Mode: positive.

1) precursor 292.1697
- intense: 178.0786; 191.0864; 204.0932 [C16H12+•]; 219.1161 [C17H15+ (loss of C3H7NO)]; 228.0924 [C18H12+•]; 229.1016 [C18H13+ (loss of C2H9NO)]
- moderate: 91.0541 [C7H7+]; 103.0526; 105.0699 [C8H9+]; 110.0705; 120.0822; 130.0627; 148.0966; 175.0735; 179.0816; 190.0850; 193.1029; 203.0853 [C16H11+ (loss of C4H11NO)]; 204.1359; 205.0999 [C16H13+ (loss of C4H9NO)]; 215.0856 [C17H11+ (loss of C3H11NO)]; 216.0980; 217.0990; 230.1046; 231.0852; 235.0806; 290.2134; 292.1689 [precursor]
Result: Composition C20H22NO+; not identified further. tR 4.0 min.

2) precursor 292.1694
- intense: 178.0781 [C14H10+•]; 191.0853 [C15H11+]; 204.0930 [C16H12+•]; 219.1160 [C17H15+ (loss of C3H7NO)]; 228.0950; 229.1007 [C18H13+ (loss of C2H9NO)]
- moderate: 77.0374; 84.0815 [C5H10N+]; 91.0536 [C7H7+]; 115.9612; 119.0868; 120.0807 [C8H10N+]; 129.0664; 130.0632; 176.1441; 202.0754; 203.0848 [C16H11+ (loss of C4H11NO)]; 204.1386 [C13H18NO+ (loss of C7H4)]; 215.0876; 216.0896; 217.1016 [C17H13+ (loss of C3H9NO)]; 219.0762; 220.1235 [C17H16+•]; 230.1050; 231.0878; 247.1091; 274.1592 [C20H20N+ (loss of H2O)]; 292.1696 [precursor]
Result: Likely formula C20H21NO ([M+H]+, ion C20H22NO+). tR 4.0 min.
Ranked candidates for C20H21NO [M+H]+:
- 0.25 CN(C)CCC=C1c2ccccc2C2OC2c2ccccc21
- 0.11 CN(C)CCC=C1c2ccccc2CC(=O)c2ccccc21 (in silico)
- 0.64 something else

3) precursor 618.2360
- intense: 116.0686; 148.0037 [C2H7NNaO3S+]; 206.1186; 331.9554; 393.9678; 395.2564; 475.9913; 477.9885; 484.2487; 485.2491; 502.2588; 503.2620; 520.2724; 536.2654 [C26H43NNaO7S+ (loss of H2O3S)]; 540.0070
- moderate: 150.0034; 267.9397; 277.1891; 353.9537 [C7H9NNaO10S2+]; 393.2416 [C21H38NaO3S+]; 396.2607; 411.2492; 415.9698; 455.9835; 486.2545; 522.2484 [C25H41NNaO7S+ (loss of CH4O3S)]; 538.2706 [C26H43NaO10+•]; 558.0180
Result: Likely formula C26H45NO10S2 ([M+Na]+, ion C26H45NNaO10S2+). Likely class: Steroids and steroid derivatives. tR 4.2 min.
Ranked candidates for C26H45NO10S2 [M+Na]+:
- 0.08 3-Sulfocholyltaurine, CC(CCC(=O)NCCS(=O)(=O)O)C1CCC2C3C(O)CC4CC(OS(=O)(=O)O)CCC4(C)C3CC(O)C12C
- 0.03 CC(CCC(=O)NCCS(=O)(=O)O)C1CCC2C3C(OS(=O)(=O)O)CC4CC(O)CCC4(C)C3CC(O)C12C
- 0.89 something else

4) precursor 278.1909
- intense: 91.0547 [C7H7+]; 105.0695 [C8H9+]; 117.0690 [C9H9+]; 155.0861 [C12H11+]; 178.0793; 179.0861 [C14H11+ (loss of C6H13N)]; 191.0864; 192.0924 [C15H12+•]; 203.0853; 205.1019 [C16H13+ (loss of C4H11N)]; 218.1092 [C17H14+•]; 233.1318 [C18H17+ (loss of C2H7N)]; 278.1896 [precursor]
- moderate: 84.0796; 103.0518; 118.0719; 129.0719; 155.0607; 180.0908; 190.0760; 193.0973; 194.9077; 202.0793; 204.0941 [C16H12+•]; 206.1025; 217.0984; 219.1110; 234.1341
Result: Composition C20H24N+; not identified further. tR 5.6 min.

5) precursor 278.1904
- intense: 91.0544 [C7H7+]; 105.0679; 117.0684; 179.0850 [C14H11+ (loss of C6H13N)]; 191.0858 [C15H11+ (loss of C5H13N)]; 192.0923 [C15H12+•]; 203.0841; 204.0948; 205.1005 [C16H13+ (loss of C4H11N)]; 218.1077 [C17H14+•]; 233.1319 [C18H17+ (loss of C2H7N)]
- moderate: 93.0707 [C7H9+]; 103.0539 [C8H7+]; 106.0674; 115.0550; 121.0987; 129.0698 [C10H9+]; 153.0669; 155.0860 [C12H11+]; 178.0783 [C14H10+•]; 190.0797; 193.1015 [C15H13+ (loss of C5H11N)]; 206.1065; 216.9408; 217.0993; 219.1136; 234.1361; 278.1898 [precursor]
Result: Composition C20H24N+; not identified further. tR 5.6 min.

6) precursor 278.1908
- intense: 105.0697 [C8H9+]; 117.0690 [C9H9+]; 155.0870; 191.0854 [C15H11+ (loss of C5H13N)]; 203.0845; 204.0942; 205.0997 [C16H13+ (loss of C4H11N)]; 218.1082 [C17H14+•]; 233.1322 [C18H17+ (loss of C2H7N)]
- moderate: 91.0543 [C7H7+]; 129.0693 [C10H9+]; 131.0852 [C10H11+]; 143.0509; 153.0709; 178.0782 [C14H10+•]; 179.0838; 190.0769 [C15H10+•]; 192.0894; 193.1014 [C15H13+ (loss of C5H11N)]; 197.0493; 202.1307; 206.1054; 217.1000; 219.1116; 224.1261; 231.1148; 234.1378; 278.1896 [precursor]
Result: Composition C20H24N+; not identified further. Likely class: Dibenzocycloheptenes. tR 5.7 min.

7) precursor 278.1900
- intense: 105.0685; 117.0700 [C9H9+]; 129.0687 [C10H9+]; 155.0856 [C12H11+]; 178.0761; 179.0852 [C14H11+ (loss of C6H13N)]; 191.0862 [C15H11+ (loss of C5H13N)]; 192.0897; 203.0856; 204.0939 [C16H12+•]; 205.1007 [C16H13+ (loss of C4H11N)]; 218.1076 [C17H14+•]; 233.1325 [C18H17+ (loss of C2H7N)]; 278.1901 [precursor]
- moderate: 91.0545 [C7H7+]; 115.0525; 118.0737; 128.0617 [C10H8+•]; 141.0698 [C11H9+]; 153.0681; 190.0756; 193.0995; 202.0786; 205.1291; 206.1039; 217.1010; 219.1137; 234.1344
Result: Composition C20H24N+; not identified further. tR 5.8 min.

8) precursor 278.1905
- intense: 105.0687 [C8H9+]; 117.0690 [C9H9+]; 155.0862 [C12H11+]; 178.0773 [C14H10+•]; 179.0852 [C14H11+ (loss of C6H13N)]; 191.0849 [C15H11+ (loss of C5H13N)]; 192.0929 [C15H12+•]; 205.1001 [C16H13+ (loss of C4H11N)]; 218.1099; 233.1321 [C18H17+ (loss of C2H7N)]; 278.1906 [precursor]
- moderate: 62.9360; 84.0797 [C5H10N+]; 91.0532 [C7H7+]; 103.0529; 115.0526; 118.0736; 121.0997; 129.0704 [C10H9+]; 130.0699; 141.0677; 193.1006 [C15H13+ (loss of C5H11N)]; 203.0851; 204.0917 [C16H12+•]; 206.1075 [C16H14+•]; 217.1004; 219.1124; 234.1373
Result: Composition C20H24N+; not identified further. tR 5.9 min.

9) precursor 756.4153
- intense: 86.0958 [C5H12N+]; 129.1024 [C6H13N2O+]; 176.0378; 183.1117; 187.1413; 201.1222; 229.1161; 231.0799; 244.0937; 284.1614; 286.1394; 376.2526; 456.1546 [C24H19FN7O2+]
- moderate: 84.0458; 130.1029; 189.0842; 213.0657; 219.0809; 226.1175; 227.0651 [C15H9F2+]; 275.2062 [C12H27N4O3+]; 287.1429; 298.1026; 341.1283; 357.1799; 375.1316; 385.2087; 523.3266
Result: Ion C41H52F2N9O3+; neutral C41H51F2N9O3, RDBE 20; structure open. tR 7.4 min.

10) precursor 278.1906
- intense: 91.0538 [C7H7+]; 105.0697 [C8H9+]; 117.0696 [C9H9+]; 149.0236; 178.0786; 191.0850 [C15H11+ (loss of C5H13N)]; 192.0925 [C15H12+•]; 203.0869; 204.0932 [C16H12+•]; 205.1035; 218.1085 [C17H14+•]; 233.1348; 278.1890 [precursor]
- moderate: 103.0521; 106.0753; 118.0697; 121.0265; 129.0688 [C10H9+]; 155.0862 [C12H11+]; 179.0854 [C14H11+ (loss of C6H13N)]; 180.0895; 189.0685; 193.0995; 202.0776; 217.0993; 219.1136; 234.1364; 235.0661
Result: Composition C20H24N+; not identified further. tR 7.8 min.

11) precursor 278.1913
- intense: 91.0537 [C7H7+]; 105.0697 [C8H9+]; 117.0695 [C9H9+]; 129.0694 [C10H9+]; 149.0264; 155.0849 [C12H11+]; 178.0778 [C14H10+•]; 179.0851 [C14H11+ (loss of C6H13N)]; 191.0867; 192.0908; 203.0845; 204.0928 [C16H12+•]; 205.1014 [C16H13+ (loss of C4H11N)]; 218.1103; 219.1107; 233.1319 [C18H17+ (loss of C2H7N)]
- moderate: 84.0798 [C5H10N+]; 106.0700; 115.0551; 118.0738; 121.0264; 165.0679; 180.0940 [C14H12+•]; 193.1015 [C15H13+ (loss of C5H11N)]; 217.1032; 231.1180; 234.1393 [C18H18+•]; 278.1909 [precursor]
Result: Composition C20H24N+; not identified further. tR 8.8 min.

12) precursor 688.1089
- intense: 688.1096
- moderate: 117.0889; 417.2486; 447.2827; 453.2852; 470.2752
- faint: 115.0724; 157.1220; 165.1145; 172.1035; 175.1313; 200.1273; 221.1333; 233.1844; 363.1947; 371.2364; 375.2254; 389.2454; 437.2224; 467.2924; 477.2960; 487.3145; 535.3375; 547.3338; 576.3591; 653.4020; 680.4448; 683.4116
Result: Unassigned. tR 9.5 min.

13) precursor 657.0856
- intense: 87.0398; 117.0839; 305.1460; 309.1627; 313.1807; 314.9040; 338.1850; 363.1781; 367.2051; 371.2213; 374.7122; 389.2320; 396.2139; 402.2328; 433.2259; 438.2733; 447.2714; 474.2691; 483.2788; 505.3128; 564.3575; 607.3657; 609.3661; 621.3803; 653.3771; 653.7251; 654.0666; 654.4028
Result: Not annotated. tR 9.6 min.

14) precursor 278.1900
- intense: 91.0533 [C7H7+]; 105.0692 [C8H9+]; 117.0691 [C9H9+]; 149.0217; 155.0860 [C12H11+]; 178.0773 [C14H10+•]; 179.0865; 191.0851 [C15H11+ (loss of C5H13N)]; 192.0908; 193.1001 [C15H13+ (loss of C5H11N)]; 203.0844; 205.1013 [C16H13+ (loss of C4H11N)]; 218.1086 [C17H14+•]; 233.1318 [C18H17+ (loss of C2H7N)]; 278.1900 [precursor]
- moderate: 93.0341; 104.0558; 106.0724; 115.0513; 129.0688 [C10H9+]; 141.0685; 142.0711; 180.0896; 190.0738; 204.0941 [C16H12+•]; 206.1015; 217.0973; 219.1120
Result: Composition C20H24N+; not identified further. tR 10.5 min.

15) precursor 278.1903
- intense: 91.0531 [C7H7+]; 105.0688 [C8H9+]; 115.0529; 117.0695 [C9H9+]; 141.0691 [C11H9+]; 155.0867; 178.0788; 179.0847 [C14H11+ (loss of C6H13N)]; 191.0857 [C15H11+ (loss of C5H13N)]; 192.0922 [C15H12+•]; 203.0862; 204.0947; 205.1005 [C16H13+ (loss of C4H11N)]; 218.1096 [C17H14+•]; 233.1334; 278.1887 [precursor]
- moderate: 84.0816 [C5H10N+]; 103.0525; 128.0587; 129.0694 [C10H9+]; 142.0785; 151.1436; 153.0694 [C12H9+]; 189.0683; 193.1018 [C15H13+ (loss of C5H11N)]; 217.1029; 219.1119; 234.1309
Result: Composition C20H24N+; not identified further. tR 12.6 min.

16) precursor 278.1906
- intense: 117.0693 [C9H9+]; 178.0780 [C14H10+•]; 191.0859 [C15H11+ (loss of C5H13N)]; 203.0852; 204.0928 [C16H12+•]; 205.1016 [C16H13+ (loss of C4H11N)]; 218.1098 [C17H14+•]; 233.1309 [C18H17+ (loss of C2H7N)]
- moderate: 91.0528; 103.0507; 105.0698 [C8H9+]; 115.0522; 118.0731; 129.0705 [C10H9+]; 133.9668; 141.0703 [C11H9+]; 149.0589; 155.0869; 179.0859 [C14H11+ (loss of C6H13N)]; 179.9616; 190.0798; 192.0912; 193.1033; 207.1165 [C16H15+ (loss of C4H9N)]; 217.1118; 219.1160; 234.1342; 278.1911 [precursor]
Result: Composition C20H24N+; not identified further. Likely class: Dibenzocycloheptenes. tR 12.6 min.

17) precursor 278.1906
- intense: 91.0534 [C7H7+]; 105.0698 [C8H9+]; 117.0711; 129.0689 [C10H9+]; 155.0863; 178.0776 [C14H10+•]; 179.0849 [C14H11+ (loss of C6H13N)]; 191.0859 [C15H11+ (loss of C5H13N)]; 192.0890; 203.0872; 204.0923 [C16H12+•]; 205.1034; 218.1079 [C17H14+•]; 233.1314 [C18H17+ (loss of C2H7N)]; 278.1912 [precursor]
- moderate: 77.0421; 106.0735; 115.0527; 118.0711; 142.0765 [C11H10+•]; 156.0874; 180.0878; 193.0990; 202.0768; 206.1025; 217.0992; 219.1149; 234.1342
Result: Composition C20H24N+; not identified further. Likely class: Dibenzocycloheptenes. tR 13.2 min.

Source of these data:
Sample origin: Mus musculus
MS platform: maXis
Study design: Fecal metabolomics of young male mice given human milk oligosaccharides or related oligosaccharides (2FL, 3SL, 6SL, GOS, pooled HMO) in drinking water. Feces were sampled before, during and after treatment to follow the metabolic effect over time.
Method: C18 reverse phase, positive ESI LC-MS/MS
Treatment: HMO in drinking water
Material: feces
Treatment stage: Treatment
Time: day of treatment: d3
Tags: Metabolomics
